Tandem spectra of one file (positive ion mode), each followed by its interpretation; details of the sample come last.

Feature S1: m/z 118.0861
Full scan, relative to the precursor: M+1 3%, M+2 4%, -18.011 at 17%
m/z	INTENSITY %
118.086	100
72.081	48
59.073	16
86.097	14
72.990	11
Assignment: Ion formula C5H12NO2+; adduct and structure open. Class: Carboxylic acids and derivatives. tR 0.4 min. Collision energy 50.

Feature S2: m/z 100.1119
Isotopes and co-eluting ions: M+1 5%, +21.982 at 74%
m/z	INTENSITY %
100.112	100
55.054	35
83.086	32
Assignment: Fragments: 83.086 C6H11+, 55.054 C4H7+. Ion formula C6H14N+; adduct and structure open. tR 0.4 min. Collision energy 50.

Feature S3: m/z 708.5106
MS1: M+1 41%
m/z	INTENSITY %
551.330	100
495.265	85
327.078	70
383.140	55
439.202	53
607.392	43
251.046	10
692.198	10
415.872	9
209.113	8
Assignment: Unassigned. tR 0.4 min. Collision energy 50.

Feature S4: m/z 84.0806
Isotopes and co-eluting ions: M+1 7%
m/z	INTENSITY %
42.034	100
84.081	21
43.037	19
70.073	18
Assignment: Ion formula C5H10N+; adduct and structure open. Possibly formed in the source. tR 0.4 min. Collision energy 50.

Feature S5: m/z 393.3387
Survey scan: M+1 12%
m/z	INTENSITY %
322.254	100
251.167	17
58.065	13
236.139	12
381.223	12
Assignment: Unknown. tR 0.4 min. Collision energy 50.

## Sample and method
Sample origin: Homo sapiens (uninfected)
Instrument: Thermo Orbitrap Exploris 240
Sample: treatment: vehicle (DMSO); time: 8 h; material: red blood cells; health: uninfected; chromatography: HILIC; Atlantis Premier BEH Z-HILIC (100 x 2.1mm, 1.7um)
Data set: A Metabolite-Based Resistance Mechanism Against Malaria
